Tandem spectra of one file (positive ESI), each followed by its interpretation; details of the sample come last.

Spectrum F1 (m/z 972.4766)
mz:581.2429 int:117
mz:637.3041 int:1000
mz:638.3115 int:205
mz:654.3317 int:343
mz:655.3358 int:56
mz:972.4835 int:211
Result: Unassigned. Elutes at 163 s.

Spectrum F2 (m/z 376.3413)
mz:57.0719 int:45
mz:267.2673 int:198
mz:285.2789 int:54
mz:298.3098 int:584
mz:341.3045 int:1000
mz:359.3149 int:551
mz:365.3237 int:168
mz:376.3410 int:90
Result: Peaks explained: 359.3149 C21H43O4+, 341.3045 C21H41O3+, 298.3098 C19H40NO+, 267.2673 C18H35O+. The ion is C21H46NO4+. Class: Glycerolipids. Elutes at 224 s.

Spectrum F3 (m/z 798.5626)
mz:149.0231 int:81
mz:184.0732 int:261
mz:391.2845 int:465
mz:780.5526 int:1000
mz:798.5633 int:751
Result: Fragments: 780.5526 C44H79NO8P+, 391.2845 C24H39O4+. Likely formula C44H80NO9P ([M+H]+, ion C44H81NO9P+). Class: Glycerophospholipids. Elutes at 245 s.

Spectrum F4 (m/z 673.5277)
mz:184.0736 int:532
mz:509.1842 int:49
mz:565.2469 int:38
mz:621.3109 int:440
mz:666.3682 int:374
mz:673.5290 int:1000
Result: [M+H]+ of SM 32:2;O2, C37H73N2O6P (rule-based lipid annotation). Sum composition; the individual chains are not resolved. Elutes at 279 s.

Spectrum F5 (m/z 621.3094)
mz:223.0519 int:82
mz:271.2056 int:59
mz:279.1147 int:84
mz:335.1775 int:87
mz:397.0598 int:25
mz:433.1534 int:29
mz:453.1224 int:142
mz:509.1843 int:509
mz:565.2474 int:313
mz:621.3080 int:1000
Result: Likely formula C33H50O7P2 ([M+H]+, ion C33H51O7P2+). Class: Benzene and substituted derivatives. Elutes at 292 s.
Chance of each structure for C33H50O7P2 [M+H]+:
CC(C)(C)c1ccc(OP2OCC3(CO2)COP(=O)(Oc2ccc(C(C)(C)C)cc2C(C)(C)C)OC3)c(C(C)(C)C)c1 (30%)
CC(C)(C)c1ccc(OP2(=O)OCC3(CO2)COP(=O)(c2ccc(C(C)(C)C)cc2C(C)(C)C)OC3)c(C(C)(C)C)c1 (in silico) (4%)
something else (66%)

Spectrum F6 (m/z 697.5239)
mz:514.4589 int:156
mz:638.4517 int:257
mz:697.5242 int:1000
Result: [M+Na]+ of SM 32:1;O2, C37H75N2O6P. Elutes at 312 s.

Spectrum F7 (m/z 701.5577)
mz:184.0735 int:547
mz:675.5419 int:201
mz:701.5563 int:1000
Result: [M+H]+ of SM 34:2;O2, C39H77N2O6P (rule-based lipid annotation). Only the total of carbons and double bonds is known. Elutes at 320 s.

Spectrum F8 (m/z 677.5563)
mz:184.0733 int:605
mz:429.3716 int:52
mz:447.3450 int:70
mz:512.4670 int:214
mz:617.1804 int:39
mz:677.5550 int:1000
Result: [M+H]+ of SM 32:0;O2, C37H77N2O6P (rule-based lipid annotation). Elutes at 334 s.

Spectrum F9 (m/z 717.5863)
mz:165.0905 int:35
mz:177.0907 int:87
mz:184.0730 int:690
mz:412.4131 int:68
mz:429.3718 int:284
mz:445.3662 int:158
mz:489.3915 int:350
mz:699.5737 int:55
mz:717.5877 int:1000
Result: Fragments: 412.4131 C26H54NO2+, 184.0730 C5H15NO4P+, 177.0907 C11H13O2+. SM 35:1;O2, C40H81N2O6P, [M+H]+; sphingomyelin by its class-specific fragments. Elutes at 351 s.

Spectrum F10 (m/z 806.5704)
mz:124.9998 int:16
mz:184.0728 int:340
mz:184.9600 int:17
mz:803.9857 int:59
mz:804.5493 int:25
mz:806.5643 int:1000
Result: Fragments: 184.0728 C5H15NO4P+, 124.9998 C2H6O4P+. Lipid: PC 38:6 (C46H80NO8P, [M+H]+). Elutes at 378 s.

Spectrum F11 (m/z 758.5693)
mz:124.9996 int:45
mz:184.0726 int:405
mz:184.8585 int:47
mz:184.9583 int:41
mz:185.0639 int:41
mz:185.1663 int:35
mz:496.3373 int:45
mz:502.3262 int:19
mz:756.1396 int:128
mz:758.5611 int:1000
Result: Fragments are those of a phosphatidylcholine. Mass fits PC 34:2, C42H80NO8P, as [M+H]+. Sum composition; the individual chains are not resolved. Elutes at 392 s.

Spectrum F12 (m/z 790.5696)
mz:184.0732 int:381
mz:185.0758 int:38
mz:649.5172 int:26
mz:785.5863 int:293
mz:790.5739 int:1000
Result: Lipid: PC O-38:7 (C46H80NO7P, [M+H]+). Elutes at 398 s.

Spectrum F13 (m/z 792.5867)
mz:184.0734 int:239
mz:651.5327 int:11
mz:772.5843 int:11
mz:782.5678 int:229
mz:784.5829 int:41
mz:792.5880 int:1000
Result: ether phosphatidylcholine; PC O-38:6; C46H82NO7P; [M+H]+. Elutes at 400 s.

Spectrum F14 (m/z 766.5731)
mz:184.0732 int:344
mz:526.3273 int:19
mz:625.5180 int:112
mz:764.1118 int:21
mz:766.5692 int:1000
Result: Fragments: 526.3273 C28H49NO6P+, 184.0732 C5H15NO4P+. Level 3: PC O-36:5 | C44H80NO7P | [M+H]+. Elutes at 402 s.

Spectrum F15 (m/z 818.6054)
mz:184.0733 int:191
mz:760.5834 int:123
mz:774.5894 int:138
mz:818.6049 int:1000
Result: ether phosphatidylcholine; PC O-40:7; C48H84NO7P; [M+H]+. Elutes at 409 s.

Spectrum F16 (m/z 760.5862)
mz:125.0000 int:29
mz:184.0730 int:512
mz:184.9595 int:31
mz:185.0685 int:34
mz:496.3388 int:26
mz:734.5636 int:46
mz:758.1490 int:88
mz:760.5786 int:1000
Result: Peaks explained: 734.5636 C40H81NO8P+, 184.0730 C5H15NO4P+. Lipid: PC 34:1 (C42H82NO8P, [M+H]+). Sum composition; the individual chains are not resolved. Elutes at 409 s.

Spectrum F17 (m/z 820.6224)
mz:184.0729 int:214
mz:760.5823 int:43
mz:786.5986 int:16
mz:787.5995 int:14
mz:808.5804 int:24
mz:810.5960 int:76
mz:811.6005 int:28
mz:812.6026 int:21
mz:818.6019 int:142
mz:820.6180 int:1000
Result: Lipid: PC O-40:6 (C48H86NO7P, [M+H]+). Elutes at 421 s.

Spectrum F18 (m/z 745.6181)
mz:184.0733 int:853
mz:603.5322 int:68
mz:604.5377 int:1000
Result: Lipid: SM 37:1;O2 (C42H85N2O6P, [M+H]+). Elutes at 422 s.

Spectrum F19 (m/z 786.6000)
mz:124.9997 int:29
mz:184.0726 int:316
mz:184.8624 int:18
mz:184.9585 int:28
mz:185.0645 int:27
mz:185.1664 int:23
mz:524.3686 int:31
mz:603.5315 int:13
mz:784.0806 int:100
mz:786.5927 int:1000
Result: Main product ions: 603.5315 C39H71O4+, 524.3686 C26H55NO7P+, 184.0726 C5H15NO4P+, 124.9997 C2H6O4P+. phosphatidylcholine; PC 36:2; C44H84NO8P; [M+H]+. Only the total of carbons and double bonds is known. Elutes at 423 s.

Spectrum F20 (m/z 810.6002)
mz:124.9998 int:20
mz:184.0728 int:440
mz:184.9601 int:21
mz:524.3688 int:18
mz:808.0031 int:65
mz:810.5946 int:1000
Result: Peaks explained: 524.3688 C26H55NO7P+, 184.0728 C5H15NO4P+, 124.9998 C2H6O4P+. Fragments are those of a phosphatidylcholine. Mass fits PC 38:4, C46H84NO8P, as [M+H]+. Elutes at 423 s.

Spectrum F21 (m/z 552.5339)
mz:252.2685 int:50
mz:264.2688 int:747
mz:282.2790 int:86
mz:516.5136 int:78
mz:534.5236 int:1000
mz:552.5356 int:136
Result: Peaks explained: 534.5236 C35H68NO2+, 264.2688 C18H34N+. Lipid: Cer 18:1;O2/17:0 (C35H69NO3, [M+H]+). Elutes at 427 s.

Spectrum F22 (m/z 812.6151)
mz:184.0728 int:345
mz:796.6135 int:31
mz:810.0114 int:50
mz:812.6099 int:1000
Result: phosphatidylcholine; PC 38:3; C46H86NO8P; [M+H]+. Only the total of carbons and double bonds is known. Elutes at 441 s.

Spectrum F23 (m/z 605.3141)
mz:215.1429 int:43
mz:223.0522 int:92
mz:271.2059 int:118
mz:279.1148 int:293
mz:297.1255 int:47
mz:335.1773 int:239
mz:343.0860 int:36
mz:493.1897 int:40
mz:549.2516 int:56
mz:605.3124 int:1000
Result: Fragments: 335.1773 C19H28O3P+, 271.2059 C19H27O+, 223.0522 C11H12O3P+, 215.1429 C15H19O+. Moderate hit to Bis (2,4-di-tert-butylphenyl) pentaerythritol diphosphite, CC(C)(C)c1ccc(OP2OCC3(CO2)COP(Oc2ccc(C(C)(C)C)cc2C(C)(C)C)OC3)c(C(C)(C)C)c1; C33H50O6P2 as [M+H]+. The formula is firmer than the structure. Elutes at 447 s.

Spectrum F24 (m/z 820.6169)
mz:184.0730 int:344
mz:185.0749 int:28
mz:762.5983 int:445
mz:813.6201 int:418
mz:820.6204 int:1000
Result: Level 3: PC O-40:6 | C48H86NO7P | [M+H]+. Sum composition; the individual chains are not resolved. Elutes at 449 s.

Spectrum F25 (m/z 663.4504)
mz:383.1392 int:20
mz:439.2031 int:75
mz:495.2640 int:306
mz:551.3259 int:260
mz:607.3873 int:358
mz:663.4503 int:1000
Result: Losses: C4H8 (butene) to 607.3873. Neutral formula C42H63O4P ([M+H]+); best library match Tris(2,4-di-tert-butylphenyl)phosphate, SMILES c1(C(C)(C)C)ccc(OP(=O)(Oc2ccc(C(C)(C)C)cc2C(C)(C)C)Oc2ccc(C(C)(C)C)cc2C(C)(C)C)c(C(C)(C)C)c1. Belongs to Organic acids and derivatives / Organic phosphoric acids and derivatives. Elutes at 460 s.

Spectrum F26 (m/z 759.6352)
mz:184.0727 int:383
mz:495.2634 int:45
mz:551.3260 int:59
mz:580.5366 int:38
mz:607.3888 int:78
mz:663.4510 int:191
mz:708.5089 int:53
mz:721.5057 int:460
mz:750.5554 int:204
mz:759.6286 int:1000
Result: SM 38:1;O2, C43H87N2O6P, [M+H]+; sphingomyelin by its class-specific fragments. Elutes at 461 s.

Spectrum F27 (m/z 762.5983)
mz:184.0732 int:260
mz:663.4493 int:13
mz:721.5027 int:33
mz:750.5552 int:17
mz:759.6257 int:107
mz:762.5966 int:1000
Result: PC 34:0, C42H84NO8P, [M+H]+; phosphatidylcholine by its class-specific fragments. Only the total of carbons and double bonds is known. Elutes at 461 s.

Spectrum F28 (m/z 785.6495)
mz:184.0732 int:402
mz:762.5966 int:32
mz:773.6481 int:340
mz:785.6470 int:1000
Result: Fragments are those of a sphingomyelin. Mass fits SM 40:2;O2, C45H89N2O6P, as [M+H]+. Elutes at 461 s.

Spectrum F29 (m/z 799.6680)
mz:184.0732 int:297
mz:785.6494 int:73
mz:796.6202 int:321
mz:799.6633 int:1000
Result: Main product ions: 785.6494 C45H90N2O6P+, 184.0732 C5H15NO4P+. Lipid: SM 41:2;O2 (C46H91N2O6P, [M+H]+). Only the total of carbons and double bonds is known. Elutes at 462 s.

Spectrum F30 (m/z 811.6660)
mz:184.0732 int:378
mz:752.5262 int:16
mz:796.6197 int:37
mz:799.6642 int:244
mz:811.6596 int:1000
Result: Lipid: SM 42:3;O2 (C47H91N2O6P, [M+H]+). Elutes at 462 s.

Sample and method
Sample: run type: pooled QC
Title: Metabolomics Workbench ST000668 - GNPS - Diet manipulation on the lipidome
